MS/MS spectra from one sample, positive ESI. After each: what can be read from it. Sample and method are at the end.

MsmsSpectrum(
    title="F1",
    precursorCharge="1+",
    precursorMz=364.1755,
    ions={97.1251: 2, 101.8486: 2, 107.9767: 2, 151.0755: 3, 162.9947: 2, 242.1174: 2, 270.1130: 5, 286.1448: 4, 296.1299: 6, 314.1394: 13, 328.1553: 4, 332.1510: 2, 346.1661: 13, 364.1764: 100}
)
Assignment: Fragments: 346.1661 C19H24NO5+, 314.1394 C18H20NO4+, 296.1299 C18H18NO3+. Likely formula C19H25NO6 ([M+H]+, ion C19H26NO6+). (p = 0.97). RT 0.9 min.

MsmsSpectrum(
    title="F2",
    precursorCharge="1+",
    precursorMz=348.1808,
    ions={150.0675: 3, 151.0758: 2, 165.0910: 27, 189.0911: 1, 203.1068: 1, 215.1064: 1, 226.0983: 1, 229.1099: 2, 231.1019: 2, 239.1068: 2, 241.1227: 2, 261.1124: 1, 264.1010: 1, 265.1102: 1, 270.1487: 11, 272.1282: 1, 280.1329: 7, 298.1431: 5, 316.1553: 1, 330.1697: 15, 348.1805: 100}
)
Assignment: Main product ions: 330.1697 C19H24NO4+, 270.1487 C17H20NO2+, 165.0910 C10H13O2+. Likely formula C19H25NO5 ([M+H]+, ion C19H26NO5+). (p = 0.96). RT 0.9 min.

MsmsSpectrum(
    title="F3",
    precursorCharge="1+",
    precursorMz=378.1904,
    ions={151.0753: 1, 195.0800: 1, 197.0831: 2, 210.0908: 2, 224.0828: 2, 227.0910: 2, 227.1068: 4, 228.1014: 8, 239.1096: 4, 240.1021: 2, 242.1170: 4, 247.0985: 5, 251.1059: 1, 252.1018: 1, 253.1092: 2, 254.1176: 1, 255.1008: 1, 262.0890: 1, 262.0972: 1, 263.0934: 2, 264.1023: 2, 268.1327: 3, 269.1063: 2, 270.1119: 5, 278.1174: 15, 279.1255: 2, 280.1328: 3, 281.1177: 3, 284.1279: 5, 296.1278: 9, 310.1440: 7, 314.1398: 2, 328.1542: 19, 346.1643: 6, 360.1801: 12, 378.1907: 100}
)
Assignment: Peaks explained: 360.1801 C20H26NO5+, 328.1542 C19H22NO4+, 310.1440 C19H20NO3+, 296.1278 C18H18NO3+, 278.1174 C18H16NO2+, 228.1014 C14H14NO2+. Likely formula C20H27NO6 ([M+H]+, ion C20H28NO6+). (p = 0.97). RT 1.1 min.

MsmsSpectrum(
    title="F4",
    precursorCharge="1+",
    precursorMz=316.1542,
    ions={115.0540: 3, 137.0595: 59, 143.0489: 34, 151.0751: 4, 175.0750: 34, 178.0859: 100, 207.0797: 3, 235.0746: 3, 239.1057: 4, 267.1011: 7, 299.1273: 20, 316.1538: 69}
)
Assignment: Assigned ions: 178.0859 C10H12NO2+, 137.0595 C8H9O2+. The ion is C18H22NO4+. Class: Isoquinolines and derivatives. (p = 1.00). RT 1.1 min.

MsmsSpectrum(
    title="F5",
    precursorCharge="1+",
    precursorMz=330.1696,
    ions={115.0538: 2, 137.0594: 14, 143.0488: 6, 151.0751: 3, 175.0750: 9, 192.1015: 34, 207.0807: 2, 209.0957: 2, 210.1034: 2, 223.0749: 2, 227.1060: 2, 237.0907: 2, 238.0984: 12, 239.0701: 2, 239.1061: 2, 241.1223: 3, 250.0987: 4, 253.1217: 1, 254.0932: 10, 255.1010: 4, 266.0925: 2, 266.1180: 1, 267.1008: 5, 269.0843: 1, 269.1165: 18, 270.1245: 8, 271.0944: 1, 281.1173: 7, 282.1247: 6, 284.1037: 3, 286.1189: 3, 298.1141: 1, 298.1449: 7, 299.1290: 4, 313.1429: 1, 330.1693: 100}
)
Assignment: Reticuline, COc1ccc(CC2c3cc(O)c(OC)cc3CCN2C)cc1O or a close isomer (C19H23NO4, [M+H]+). (p = 0.93). RT 1.2 min.
Chance of each structure for C19H23NO4 [M+H]+: Reticuline, COc1ccc(CC2c3cc(O)c(OC)cc3CCN2C)cc1O: 0.45; COc1cc(CC2c3cc(O)c(OC)cc3CCN2C)ccc1O: 0.06; COc1ccc(CC2c3cc(OC)c(O)cc3CCN2C)cc1O: 0.05; COc1ccc(O)c(CC2c3cc(O)c(OC)cc3CCN2C)c1: 0.04; none of these: 0.40

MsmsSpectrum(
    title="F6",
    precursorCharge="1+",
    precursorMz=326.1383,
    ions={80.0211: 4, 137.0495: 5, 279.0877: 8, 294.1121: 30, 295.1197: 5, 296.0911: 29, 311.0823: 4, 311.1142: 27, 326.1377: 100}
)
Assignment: The ion is C19H20NO4+. (p = 0.99). RT 1.2 min.

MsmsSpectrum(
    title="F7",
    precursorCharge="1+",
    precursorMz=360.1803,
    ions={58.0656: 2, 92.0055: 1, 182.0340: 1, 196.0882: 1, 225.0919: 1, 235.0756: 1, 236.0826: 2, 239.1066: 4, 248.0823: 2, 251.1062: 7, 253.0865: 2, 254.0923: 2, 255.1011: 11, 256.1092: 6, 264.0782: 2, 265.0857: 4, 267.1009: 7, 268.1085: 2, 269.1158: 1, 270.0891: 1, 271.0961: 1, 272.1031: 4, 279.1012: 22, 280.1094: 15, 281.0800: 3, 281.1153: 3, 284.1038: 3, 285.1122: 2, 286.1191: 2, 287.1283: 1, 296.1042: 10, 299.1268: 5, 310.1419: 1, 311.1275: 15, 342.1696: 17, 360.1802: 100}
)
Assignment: The ion is C20H26NO5+. (p = 0.97). RT 1.2 min.

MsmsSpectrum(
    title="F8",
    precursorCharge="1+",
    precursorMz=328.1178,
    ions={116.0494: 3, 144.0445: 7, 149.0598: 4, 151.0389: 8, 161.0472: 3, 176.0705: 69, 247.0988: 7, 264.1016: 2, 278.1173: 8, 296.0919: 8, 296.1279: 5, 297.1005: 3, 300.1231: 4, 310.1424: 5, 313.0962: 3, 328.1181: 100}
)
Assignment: Likely formula C18H17NO5 ([M+H]+, ion C18H18NO5+). (p = 0.96). RT 1.3 min.
Chance of each structure for C18H17NO5 [M+H]+: COc1ccc(C(=O)C2=NCCc3cc(OC)c(O)cc32)cc1O (in silico): 0.09; COc1cc(C(=O)C2=NCCc3cc(OC)c(O)cc32)ccc1O (in silico): 0.06; COc1ccc(C(=O)C2=NCCc3cc(O)c(OC)cc32)cc1O: 0.06; none of these: 0.79

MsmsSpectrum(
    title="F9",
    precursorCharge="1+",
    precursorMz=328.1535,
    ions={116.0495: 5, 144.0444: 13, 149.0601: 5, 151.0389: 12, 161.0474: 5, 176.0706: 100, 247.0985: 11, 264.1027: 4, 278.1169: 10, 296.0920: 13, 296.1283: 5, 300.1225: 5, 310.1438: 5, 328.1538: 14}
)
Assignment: Likely formula C19H21NO4 ([M+H]+, ion C19H22NO4+). (p = 0.92). RT 1.3 min.

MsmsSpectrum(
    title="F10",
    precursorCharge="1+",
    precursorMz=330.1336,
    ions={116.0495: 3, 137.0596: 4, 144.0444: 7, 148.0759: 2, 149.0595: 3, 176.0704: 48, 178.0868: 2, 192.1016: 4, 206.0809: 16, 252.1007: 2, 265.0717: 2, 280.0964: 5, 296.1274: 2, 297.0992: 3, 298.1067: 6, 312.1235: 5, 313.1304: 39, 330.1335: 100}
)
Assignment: The ion is C18H20NO5+. (p = 0.96). RT 1.4 min.

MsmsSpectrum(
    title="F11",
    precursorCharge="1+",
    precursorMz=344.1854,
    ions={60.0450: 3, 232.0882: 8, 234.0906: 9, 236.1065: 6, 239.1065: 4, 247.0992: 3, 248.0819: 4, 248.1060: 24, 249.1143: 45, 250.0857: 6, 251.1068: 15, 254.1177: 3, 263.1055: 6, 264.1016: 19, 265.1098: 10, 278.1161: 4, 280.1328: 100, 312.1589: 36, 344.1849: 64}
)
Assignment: The ion is C20H26NO4+. (p = 0.97). RT 1.6 min.

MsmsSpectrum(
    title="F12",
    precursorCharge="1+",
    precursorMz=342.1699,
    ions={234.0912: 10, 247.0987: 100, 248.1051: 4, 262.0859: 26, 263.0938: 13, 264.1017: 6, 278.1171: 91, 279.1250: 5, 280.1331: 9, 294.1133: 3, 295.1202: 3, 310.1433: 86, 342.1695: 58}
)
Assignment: The ion is C20H24NO4+. (p = 0.99). RT 1.6 min.

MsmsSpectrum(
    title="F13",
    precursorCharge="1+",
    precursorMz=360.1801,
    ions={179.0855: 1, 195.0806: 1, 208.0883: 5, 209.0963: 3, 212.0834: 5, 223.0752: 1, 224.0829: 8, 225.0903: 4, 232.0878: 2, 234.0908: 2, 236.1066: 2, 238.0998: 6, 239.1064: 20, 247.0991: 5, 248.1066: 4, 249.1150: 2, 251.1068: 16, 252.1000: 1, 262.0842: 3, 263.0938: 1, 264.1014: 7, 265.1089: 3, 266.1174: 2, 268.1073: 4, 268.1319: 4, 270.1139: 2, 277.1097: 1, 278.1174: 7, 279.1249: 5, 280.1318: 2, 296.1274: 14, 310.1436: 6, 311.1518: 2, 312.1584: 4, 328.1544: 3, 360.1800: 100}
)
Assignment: Likely formula C20H25NO5 ([M+H]+, ion C20H26NO5+). (p = 0.95). RT 1.6 min.

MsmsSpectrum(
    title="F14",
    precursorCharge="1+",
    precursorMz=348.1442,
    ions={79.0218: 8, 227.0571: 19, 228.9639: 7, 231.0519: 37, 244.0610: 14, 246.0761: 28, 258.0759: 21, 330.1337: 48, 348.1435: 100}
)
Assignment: Neutral formula C18H21NO6 ([M+H]+); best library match Evoxine, SMILES COc1c2ccoc2nc2c(OC)c(OCC(O)C(C)(C)O)ccc12. Compound class: Organoheterocyclic compounds / Quinolines and derivatives. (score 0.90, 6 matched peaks). RT 2.2 min.

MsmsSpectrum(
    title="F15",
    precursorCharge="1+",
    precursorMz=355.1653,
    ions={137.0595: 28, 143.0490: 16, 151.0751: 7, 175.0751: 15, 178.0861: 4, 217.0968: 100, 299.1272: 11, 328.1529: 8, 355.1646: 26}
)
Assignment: Likely formula C20H22N2O4 ([M+H]+, ion C20H23N2O4+). Class: Isoquinolines and derivatives. (p = 0.98). RT 2.4 min.

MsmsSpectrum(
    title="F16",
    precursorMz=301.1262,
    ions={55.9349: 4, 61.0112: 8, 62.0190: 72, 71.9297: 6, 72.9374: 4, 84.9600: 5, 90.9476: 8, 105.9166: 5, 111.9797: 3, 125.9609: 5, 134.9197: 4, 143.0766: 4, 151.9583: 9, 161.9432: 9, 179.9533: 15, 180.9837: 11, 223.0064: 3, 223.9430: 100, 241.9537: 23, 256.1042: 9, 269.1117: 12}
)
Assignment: Not annotated. RT 2.4 min.

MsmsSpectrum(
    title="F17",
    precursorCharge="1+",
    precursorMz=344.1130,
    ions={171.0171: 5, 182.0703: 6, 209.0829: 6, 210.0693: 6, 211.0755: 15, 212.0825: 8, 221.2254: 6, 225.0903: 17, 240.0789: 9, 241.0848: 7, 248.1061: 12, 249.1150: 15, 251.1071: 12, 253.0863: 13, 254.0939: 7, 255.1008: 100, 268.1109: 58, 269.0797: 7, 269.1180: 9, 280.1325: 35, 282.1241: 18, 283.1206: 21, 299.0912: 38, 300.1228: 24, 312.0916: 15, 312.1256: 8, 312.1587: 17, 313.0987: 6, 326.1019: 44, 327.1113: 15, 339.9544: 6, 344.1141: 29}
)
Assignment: Fragments: 326.1019 C18H16NO5+, 255.1008 C16H15O3+. Tentative composition C18H18NO6+. (p = 0.56). RT 2.4 min.

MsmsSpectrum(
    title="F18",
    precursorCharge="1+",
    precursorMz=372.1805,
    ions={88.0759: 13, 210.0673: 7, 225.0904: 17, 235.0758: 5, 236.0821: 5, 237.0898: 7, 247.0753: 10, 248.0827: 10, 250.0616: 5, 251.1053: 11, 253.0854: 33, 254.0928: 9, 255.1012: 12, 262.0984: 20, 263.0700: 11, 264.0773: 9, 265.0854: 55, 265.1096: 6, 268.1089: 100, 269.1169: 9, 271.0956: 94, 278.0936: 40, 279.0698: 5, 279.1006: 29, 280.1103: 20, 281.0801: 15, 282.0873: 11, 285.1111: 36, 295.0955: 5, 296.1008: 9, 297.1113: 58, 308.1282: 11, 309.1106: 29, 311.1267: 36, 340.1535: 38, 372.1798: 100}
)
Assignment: Likely formula C21H25NO5 ([M+H]+, ion C21H26NO5+). (p = 0.96). RT 2.4 min.

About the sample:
Instrument: LTQ Orbitrap
Preparation in this study: Pure compounds analysed on an LTQ Orbitrap in positive ionisation mode.
Run details: method: LTQ Orbitrap, positive mode; material: pure plant-derived natural compound; run type: standard
Project: MSMS-Chooser-[PF021361-STds]
Keywords: Natural Products, Plant isolated compounds, Pure compounds
